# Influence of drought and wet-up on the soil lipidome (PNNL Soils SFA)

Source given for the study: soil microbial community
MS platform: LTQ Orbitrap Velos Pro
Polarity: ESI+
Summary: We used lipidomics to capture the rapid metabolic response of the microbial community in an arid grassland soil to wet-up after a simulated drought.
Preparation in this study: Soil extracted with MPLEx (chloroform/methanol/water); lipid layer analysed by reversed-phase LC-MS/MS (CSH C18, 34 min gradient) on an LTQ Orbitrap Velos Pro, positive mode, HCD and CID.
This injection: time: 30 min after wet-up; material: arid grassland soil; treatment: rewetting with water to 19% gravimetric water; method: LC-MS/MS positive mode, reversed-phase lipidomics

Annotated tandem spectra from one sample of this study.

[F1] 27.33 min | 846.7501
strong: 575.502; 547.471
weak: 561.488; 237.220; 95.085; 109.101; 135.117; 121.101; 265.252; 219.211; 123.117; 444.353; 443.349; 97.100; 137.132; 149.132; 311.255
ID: Fragment formulas: 575.502 C37H67O4+, 561.488 C36H65O4+, 547.471 C35H63O4+, 237.220 C16H29O+, 109.101 C8H13+, 95.085 C7H11+. [M+NH4]+ of TG 50:3, C53H96O6 (rule-based lipid annotation).

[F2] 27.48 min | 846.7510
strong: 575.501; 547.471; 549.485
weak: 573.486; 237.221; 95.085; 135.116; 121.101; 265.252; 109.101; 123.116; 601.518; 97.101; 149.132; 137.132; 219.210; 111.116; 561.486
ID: Assigned ions: 575.501 C37H67O4+, 573.486 C37H65O4+, 549.485 C35H65O4+, 547.471 C35H63O4+. Level 3: TG 50:3 | C53H96O6 | [M+NH4]+.

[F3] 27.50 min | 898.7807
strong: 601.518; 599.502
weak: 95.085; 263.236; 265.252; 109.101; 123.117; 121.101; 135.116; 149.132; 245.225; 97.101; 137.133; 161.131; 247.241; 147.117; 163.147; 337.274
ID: Main product ions: 601.518 C39H69O4+, 599.502 C39H67O4+, 265.252 C18H33O+, 263.236 C18H31O+, 109.101 C8H13+, 95.085 C7H11+. Level 3: TG 54:5 | C57H100O6 | [M+NH4]+. Sum composition; the individual chains are not resolved.

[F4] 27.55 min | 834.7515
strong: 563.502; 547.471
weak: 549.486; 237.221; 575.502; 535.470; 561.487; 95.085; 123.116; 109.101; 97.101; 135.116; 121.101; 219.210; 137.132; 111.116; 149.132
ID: [M+NH4]+ of TG 49:2, C52H96O6 (rule-based lipid annotation). Sum composition; the individual chains are not resolved.

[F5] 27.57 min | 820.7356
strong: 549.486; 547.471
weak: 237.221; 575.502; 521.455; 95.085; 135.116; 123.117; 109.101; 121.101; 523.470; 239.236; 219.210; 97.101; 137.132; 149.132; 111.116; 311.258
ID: triacylglycerol; TG 48:2; C51H94O6; [M+NH4]+.

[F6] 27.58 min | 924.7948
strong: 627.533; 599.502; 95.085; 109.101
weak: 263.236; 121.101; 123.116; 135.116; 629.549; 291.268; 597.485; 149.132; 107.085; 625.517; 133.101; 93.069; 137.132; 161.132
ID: [M+NH4]+ of TG 56:6, C59H102O6 (rule-based lipid annotation).

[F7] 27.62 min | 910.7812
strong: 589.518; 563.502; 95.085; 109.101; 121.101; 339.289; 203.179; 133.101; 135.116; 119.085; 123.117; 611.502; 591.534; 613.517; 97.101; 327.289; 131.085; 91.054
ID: [M+NH4]+ of TG 55:6, C58H100O6 (rule-based lipid annotation). Sum composition; the individual chains are not resolved.

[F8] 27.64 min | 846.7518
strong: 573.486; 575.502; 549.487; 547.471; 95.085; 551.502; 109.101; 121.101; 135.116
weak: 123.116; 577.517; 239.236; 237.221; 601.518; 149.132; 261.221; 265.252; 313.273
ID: Lipid: TG 50:3 (C53H96O6, [M+NH4]+). Sum composition; the individual chains are not resolved.

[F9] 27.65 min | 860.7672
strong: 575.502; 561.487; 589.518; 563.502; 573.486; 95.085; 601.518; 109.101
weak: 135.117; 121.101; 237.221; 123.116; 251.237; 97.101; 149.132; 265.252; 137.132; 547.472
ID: triacylglycerol; TG 51:3; C54H98O6; [M+NH4]+.

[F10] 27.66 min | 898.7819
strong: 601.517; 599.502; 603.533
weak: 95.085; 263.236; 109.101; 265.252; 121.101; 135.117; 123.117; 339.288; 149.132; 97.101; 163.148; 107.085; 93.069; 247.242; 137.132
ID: Assigned ions: 603.533 C39H71O4+, 601.517 C39H69O4+, 599.502 C39H67O4+. triacylglycerol; TG 54:5; C57H100O6; [M+NH4]+. Only the total of carbons and double bonds is known.

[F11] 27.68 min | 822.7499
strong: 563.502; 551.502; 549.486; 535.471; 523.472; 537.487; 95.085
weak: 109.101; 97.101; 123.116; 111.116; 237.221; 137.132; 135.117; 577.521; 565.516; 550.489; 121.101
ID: triacylglycerol; TG 48:1; C51H96O6; [M+NH4]+. Only the total of carbons and double bonds is known.

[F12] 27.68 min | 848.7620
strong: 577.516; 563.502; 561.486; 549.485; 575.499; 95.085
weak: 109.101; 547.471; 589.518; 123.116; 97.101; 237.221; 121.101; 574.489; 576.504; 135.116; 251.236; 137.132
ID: Likely formula C53H98O6 ([M+NH4]+, ion C53H102NO6+). Likely class: Glycerolipids. Confidence 0.95.

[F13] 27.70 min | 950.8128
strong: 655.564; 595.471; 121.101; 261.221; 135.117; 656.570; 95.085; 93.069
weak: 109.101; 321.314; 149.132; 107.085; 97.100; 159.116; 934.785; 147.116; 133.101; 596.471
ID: [M+NH4]+ of TG 58:7, C61H104O6 (rule-based lipid annotation).

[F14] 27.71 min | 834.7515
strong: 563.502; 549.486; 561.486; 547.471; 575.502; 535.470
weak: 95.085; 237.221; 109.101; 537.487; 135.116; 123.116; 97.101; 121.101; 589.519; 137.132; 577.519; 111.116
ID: [M+NH4]+ of TG 49:2, C52H96O6 (rule-based lipid annotation). Only the total of carbons and double bonds is known.

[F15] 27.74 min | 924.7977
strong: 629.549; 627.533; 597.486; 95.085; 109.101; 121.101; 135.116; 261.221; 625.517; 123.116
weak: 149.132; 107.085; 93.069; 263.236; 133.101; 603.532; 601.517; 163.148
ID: Lipid: TG 56:6 (C59H102O6, [M+NH4]+).

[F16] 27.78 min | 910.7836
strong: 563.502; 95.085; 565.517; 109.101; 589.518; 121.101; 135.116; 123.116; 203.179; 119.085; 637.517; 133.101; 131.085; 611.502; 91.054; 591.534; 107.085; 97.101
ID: Main product ions: 563.502 C36H67O4+, 95.085 C7H11+. triacylglycerol; TG 55:6; C58H100O6; [M+NH4]+. Sum composition; the individual chains are not resolved.

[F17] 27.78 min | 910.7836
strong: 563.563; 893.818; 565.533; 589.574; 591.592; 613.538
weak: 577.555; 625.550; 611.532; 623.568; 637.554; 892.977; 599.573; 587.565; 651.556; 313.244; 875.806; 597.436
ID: Composition C58H104NO6+; not identified further. Likely class: Glycerolipids. Confidence 0.91.

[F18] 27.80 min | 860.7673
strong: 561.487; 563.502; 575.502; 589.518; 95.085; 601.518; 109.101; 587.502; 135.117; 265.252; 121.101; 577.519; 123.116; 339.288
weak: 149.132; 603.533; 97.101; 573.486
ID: Peaks explained: 563.502 C36H67O4+, 561.487 C36H65O4+. triacylglycerol; TG 51:3; C54H98O6; [M+NH4]+. Sum composition; the individual chains are not resolved.

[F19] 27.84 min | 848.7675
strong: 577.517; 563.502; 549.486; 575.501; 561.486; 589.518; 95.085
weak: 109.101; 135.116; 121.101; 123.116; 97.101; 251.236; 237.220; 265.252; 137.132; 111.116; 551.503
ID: Main product ions: 577.517 C37H69O4+, 563.502 C36H67O4+, 549.486 C35H65O4+. triacylglycerol; TG 50:2; C53H98O6; [M+NH4]+. Only the total of carbons and double bonds is known.

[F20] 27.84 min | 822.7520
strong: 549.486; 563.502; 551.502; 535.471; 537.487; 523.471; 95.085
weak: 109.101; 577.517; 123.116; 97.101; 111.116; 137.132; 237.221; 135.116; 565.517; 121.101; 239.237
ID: Level 3: TG 48:1 | C51H96O6 | [M+NH4]+. Sum composition; the individual chains are not resolved.

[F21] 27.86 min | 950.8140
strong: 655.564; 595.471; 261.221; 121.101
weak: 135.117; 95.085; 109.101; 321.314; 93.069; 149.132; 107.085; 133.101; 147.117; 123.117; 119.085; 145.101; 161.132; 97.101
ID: [M+NH4]+ of TG 58:7, C61H104O6 (rule-based lipid annotation).

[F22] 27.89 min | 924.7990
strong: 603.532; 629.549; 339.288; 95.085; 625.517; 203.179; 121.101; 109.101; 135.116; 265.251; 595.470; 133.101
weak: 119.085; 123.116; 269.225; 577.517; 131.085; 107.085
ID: triacylglycerol; TG 56:6; C59H102O6; [M+NH4]+.

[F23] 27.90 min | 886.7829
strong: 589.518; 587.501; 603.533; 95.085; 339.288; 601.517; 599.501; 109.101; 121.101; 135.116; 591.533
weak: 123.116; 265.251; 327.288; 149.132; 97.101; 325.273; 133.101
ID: Level 3: TG 53:4 | C56H100O6 | [M+NH4]+.

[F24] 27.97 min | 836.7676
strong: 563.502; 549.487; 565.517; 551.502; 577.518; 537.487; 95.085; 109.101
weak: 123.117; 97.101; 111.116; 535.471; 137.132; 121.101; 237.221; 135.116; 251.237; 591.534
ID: triacylglycerol; TG 49:1; C52H98O6; [M+NH4]+.

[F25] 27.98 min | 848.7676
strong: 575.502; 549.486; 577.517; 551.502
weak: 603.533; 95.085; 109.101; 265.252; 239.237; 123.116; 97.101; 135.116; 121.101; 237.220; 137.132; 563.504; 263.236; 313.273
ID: Level 3: TG 50:2 | C53H98O6 | [M+NH4]+. Only the total of carbons and double bonds is known.

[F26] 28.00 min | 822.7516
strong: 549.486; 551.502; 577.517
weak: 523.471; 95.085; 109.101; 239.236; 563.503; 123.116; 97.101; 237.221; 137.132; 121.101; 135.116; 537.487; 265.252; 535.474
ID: Main product ions: 577.517 C37H69O4+, 551.502 C35H67O4+, 549.486 C35H65O4+, 523.471 C33H63O4+, 109.101 C8H13+, 95.085 C7H11+. triacylglycerol; TG 48:1; C51H96O6; [M+NH4]+.

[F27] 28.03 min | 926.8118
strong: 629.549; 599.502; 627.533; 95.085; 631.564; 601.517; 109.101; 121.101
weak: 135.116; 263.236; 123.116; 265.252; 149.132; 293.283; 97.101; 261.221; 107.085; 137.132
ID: Main product ions: 629.549 C41H73O4+, 627.533 C41H71O4+, 599.502 C39H67O4+. Lipid: TG 56:5 (C59H104O6, [M+NH4]+). Only the total of carbons and double bonds is known.

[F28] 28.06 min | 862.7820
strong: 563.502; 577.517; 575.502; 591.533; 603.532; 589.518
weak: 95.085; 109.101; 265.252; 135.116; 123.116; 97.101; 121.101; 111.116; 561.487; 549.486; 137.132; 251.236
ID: Lipid: TG 51:2 (C54H100O6, [M+NH4]+). Sum composition; the individual chains are not resolved.

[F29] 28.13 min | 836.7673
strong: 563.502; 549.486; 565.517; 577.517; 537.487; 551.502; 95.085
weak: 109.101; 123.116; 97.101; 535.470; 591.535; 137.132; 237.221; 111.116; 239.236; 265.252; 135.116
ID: Main product ions: 577.517 C37H69O4+, 565.517 C36H69O4+, 563.502 C36H67O4+, 549.486 C35H65O4+. [M+NH4]+ of TG 49:1, C52H98O6 (rule-based lipid annotation).
